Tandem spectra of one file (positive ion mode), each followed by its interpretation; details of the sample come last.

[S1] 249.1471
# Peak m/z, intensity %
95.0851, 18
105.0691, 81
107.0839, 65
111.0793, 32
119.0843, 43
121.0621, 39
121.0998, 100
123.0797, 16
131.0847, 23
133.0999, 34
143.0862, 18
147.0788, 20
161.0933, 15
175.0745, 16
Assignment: Ion C15H21O3+, likely [M+H]+ of C15H20O3; structure open. Estimated probability 0.92. Retention time: 4.9 min.
Peak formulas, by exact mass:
  95.0851 C7H11+
  105.0691 C8H9+
  107.0839 C8H11+
  111.0793 C7H11O+
  119.0843 C9H11+
  121.0998 C9H13+
  123.0797 C8H11O+
  131.0847 C10H11+
  133.0999 C10H13+
  147.0788 C10H11O+
  175.0745 C11H11O2+ (loss of C4H10O)

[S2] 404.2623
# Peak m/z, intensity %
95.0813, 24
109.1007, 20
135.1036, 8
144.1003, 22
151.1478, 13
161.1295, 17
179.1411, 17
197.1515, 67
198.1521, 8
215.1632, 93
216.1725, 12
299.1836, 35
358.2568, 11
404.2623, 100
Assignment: Precursor ion composition C20H38NO7+; no structure assigned. Retention time: 3.6 min.
Peak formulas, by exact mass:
  109.1007 C8H13+
  144.1003 C7H14NO2+
  151.1478 C11H19+
  179.1411 C12H19O+
  197.1515 C12H21O2+
  215.1632 C12H23O3+
  216.1725 C15H22N+
  299.1836 C16H27O5+
  358.2568 C19H36NO5+ (loss of CH2O2)
  404.2623 C20H38NO7+ (precursor)

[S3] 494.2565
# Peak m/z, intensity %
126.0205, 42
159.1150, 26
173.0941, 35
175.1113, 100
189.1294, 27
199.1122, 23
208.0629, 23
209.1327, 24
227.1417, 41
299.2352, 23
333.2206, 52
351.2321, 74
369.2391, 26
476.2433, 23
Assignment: Precursor ion composition C26H40NO6S+; no structure assigned. Retention time: 4.1 min.
Peak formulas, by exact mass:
  126.0205 C2H8NO3S+
  159.1150 C12H15+
  173.0941 C12H13O+
  175.1113 C12H15O+
  189.1294 C10H21OS+
  208.0629 C7H14NO4S+
  227.1417 C16H19O+
  299.2352 C21H31O+
  351.2321 C21H35O2S+
  369.2391 C24H33O3+
  476.2433 C26H38NO5S+ (loss of H2O)

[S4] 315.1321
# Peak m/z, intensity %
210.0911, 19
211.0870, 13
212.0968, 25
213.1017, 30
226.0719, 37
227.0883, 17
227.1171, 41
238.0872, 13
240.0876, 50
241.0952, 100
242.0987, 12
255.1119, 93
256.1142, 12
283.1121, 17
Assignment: Ion C17H19N2O4+, likely [M+H]+ of C17H18N2O4; structure open. Estimated probability 0.90. Retention time: 4.1 min.
Peak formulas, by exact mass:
  213.1017 C13H13N2O+
  226.0719 C13H10N2O2+•
  227.1171 C14H15N2O+ (loss of C3H4O3)
  240.0876 C14H12N2O2+•
  241.0952 C14H13N2O2+ (loss of C3H6O2)
  255.1119 C15H15N2O2+ (loss of C2H4O2)

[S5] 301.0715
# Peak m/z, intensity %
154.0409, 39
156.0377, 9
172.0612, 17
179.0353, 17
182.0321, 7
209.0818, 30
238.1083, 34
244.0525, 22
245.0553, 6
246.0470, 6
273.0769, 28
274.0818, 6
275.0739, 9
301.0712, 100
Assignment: Ion C16H14ClN2O2+, likely [M+H]+ of C16H13ClN2O2; structure open. Likely class: Benzodiazepines. Estimated probability 0.93. Retention time: 3.5 min.
Peak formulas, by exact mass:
  154.0409 C8H9ClN+
  172.0612 C10H8N2O+•
  179.0353 C9H8ClN2+
  238.1083 C15H14N2O+•
  273.0769 C15H14ClN2O+ (loss of CO)
  301.0712 C16H14ClN2O2+ (precursor)
Candidates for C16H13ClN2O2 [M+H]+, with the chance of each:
  17% CN1C(=O)CN=C(c2cccc(O)c2)c2cc(Cl)ccc21
  11% CN1C(=O)CN=C(c2ccc(O)cc2)c2cc(Cl)ccc21
  3% CN1C(=O)CN=C(c2ccccc2O)c2cc(Cl)ccc21 (in silico)
  69% something else

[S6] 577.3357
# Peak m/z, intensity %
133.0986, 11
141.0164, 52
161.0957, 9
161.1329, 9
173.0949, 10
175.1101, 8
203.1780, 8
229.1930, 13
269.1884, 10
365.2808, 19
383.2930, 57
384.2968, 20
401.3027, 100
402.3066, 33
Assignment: The ion is C32H49O9+. Estimated probability 0.95. Retention time: 5.1 min.
Peak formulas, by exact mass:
  141.0164 C6H5O4+
  161.0957 C11H13O+
  173.0949 C12H13O+
  175.1101 C12H15O+
  203.1780 C15H23+
  229.1930 C17H25+
  269.1884 C19H25O+
  365.2808 C26H37O+
  383.2930 C26H39O2+
  401.3027 C26H41O3+

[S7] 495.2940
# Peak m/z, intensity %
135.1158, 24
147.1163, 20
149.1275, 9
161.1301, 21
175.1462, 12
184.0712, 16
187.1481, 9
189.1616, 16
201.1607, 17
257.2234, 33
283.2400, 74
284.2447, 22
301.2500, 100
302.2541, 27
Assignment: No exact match. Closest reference: 23-carboxy-7-hydroxy-24-norcholan-3-yl b-D-glucopyranosiduronic acid, CC(CCC(=O)O)C1CCC2C3C(O)CC4CC(OC5OC(C(=O)O)C(O)C(O)C5O)CCC4(C)C3CCC12C ([M+H-H2O]+ 551.3215), shifted by -56.0262 (-C3H4O). (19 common, 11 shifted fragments) Ion formula C27H43O8+. The formula is firmer than the structure. Retention time: 5.3 min.
Peak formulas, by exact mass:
  135.1158 C10H15+
  147.1163 C11H15+
  175.1462 C13H19+
  189.1616 C14H21+
  257.2234 C19H29+
  283.2400 C21H31+
  301.2500 C21H33O+

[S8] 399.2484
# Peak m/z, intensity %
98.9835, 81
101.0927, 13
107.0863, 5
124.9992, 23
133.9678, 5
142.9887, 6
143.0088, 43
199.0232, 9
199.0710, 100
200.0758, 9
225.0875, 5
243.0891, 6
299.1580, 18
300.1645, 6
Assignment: Level 3: C18H39O7P | [M+H]+ | Tri(butoxyethyl)phosphate or isomer | CCCCOCCOP(=O)(OCCOCCCC)OCCOCCCC. (Organic acids and derivatives > Organic phosphoric acids and derivatives). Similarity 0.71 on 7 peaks. Retention time: 1.1 min.
Peak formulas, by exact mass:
  124.9992 C2H6O4P+
  143.0088 C2H8O5P+
  199.0710 C6H16O5P+
  225.0875 C8H18O5P+
  299.1580 C12H28O6P+

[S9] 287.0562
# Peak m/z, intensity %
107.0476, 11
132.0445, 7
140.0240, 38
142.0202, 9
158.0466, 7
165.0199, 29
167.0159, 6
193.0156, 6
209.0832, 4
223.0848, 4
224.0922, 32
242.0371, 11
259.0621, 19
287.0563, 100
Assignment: The ion is C15H12ClN2O2+. Estimated probability 0.92. Retention time: 3.8 min.
Peak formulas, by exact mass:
  107.0476 C7H7O+
  158.0466 C9H6N2O+•
  165.0199 C8H6ClN2+
  193.0156 C9H6ClN2O+ (loss of C6H6O)
  223.0848 C14H11N2O+ (loss of CHClO)
  224.0922 C14H12N2O+•
  259.0621 C14H12ClN2O+ (loss of CO)
  287.0563 C15H12ClN2O2+ (precursor)

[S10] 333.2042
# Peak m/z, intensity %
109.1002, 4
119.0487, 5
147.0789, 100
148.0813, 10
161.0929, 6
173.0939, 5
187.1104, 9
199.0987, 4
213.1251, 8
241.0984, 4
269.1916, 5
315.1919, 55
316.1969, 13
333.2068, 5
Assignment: Ion C20H29O4+, likely [M+H]+ of C20H28O4; structure open. Estimated probability 0.96. Retention time: 4.7 min.
Peak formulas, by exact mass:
  109.1002 C8H13+
  119.0487 C8H7O+
  147.0789 C10H11O+
  173.0939 C12H13O+
  187.1104 C13H15O+
  213.1251 C15H17O+
  315.1919 C20H27O3+ (loss of H2O)
  333.2068 C20H29O4+ (precursor)
Candidates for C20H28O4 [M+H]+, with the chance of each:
  32% CC(C)(O)c1ccc2c(c1)C(O)CC1C(C)(C(=O)O)CCCC21C
  8% COC(=O)C1(C)CCCC2(C)c3cc(O)c(CO)c(C)c3CCC12
  5% CC(C)(O)c1cc(O)c2c(c1)CCC1C(C)(C(=O)O)CCCC21C
  3% CC(CO)c1c(O)ccc2c1CCC1C(C)(C(=O)O)CCCC21C
  52% something else

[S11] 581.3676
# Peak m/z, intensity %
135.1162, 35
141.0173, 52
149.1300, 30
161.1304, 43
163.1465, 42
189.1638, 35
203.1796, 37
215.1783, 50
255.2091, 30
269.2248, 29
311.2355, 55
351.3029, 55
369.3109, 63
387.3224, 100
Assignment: Precursor ion composition C32H53O9+; no structure assigned. Retention time: 5.0 min.
Peak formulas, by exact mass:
  135.1162 C10H15+
  141.0173 C6H5O4+
  161.1304 C12H17+
  163.1465 C12H19+
  215.1783 C16H23+
  255.2091 C19H27+
  269.2248 C20H29+
  311.2355 C22H31O+
  351.3029 C26H39+
  369.3109 C26H41O+
  387.3224 C26H43O2+

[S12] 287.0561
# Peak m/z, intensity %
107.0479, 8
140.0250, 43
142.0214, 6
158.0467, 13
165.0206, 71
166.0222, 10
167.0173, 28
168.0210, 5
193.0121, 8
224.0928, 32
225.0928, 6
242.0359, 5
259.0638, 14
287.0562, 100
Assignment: The ion is C15H12ClN2O2+. Estimated probability 0.92. Retention time: 3.2 min.
Peak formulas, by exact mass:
  107.0479 C7H7O+
  140.0250 C7H7ClN+
  158.0467 C9H6N2O+•
  165.0206 C8H6ClN2+
  224.0928 C14H12N2O+•
  242.0359 C14H9ClNO+ (loss of CH3NO)
  287.0562 C15H12ClN2O2+ (precursor)

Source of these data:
Source given for the study: animalia
MS platform: maXis
Preparation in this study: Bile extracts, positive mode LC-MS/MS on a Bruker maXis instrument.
Material: bile
Method: positive mode LC-MS/MS, maXis
Title: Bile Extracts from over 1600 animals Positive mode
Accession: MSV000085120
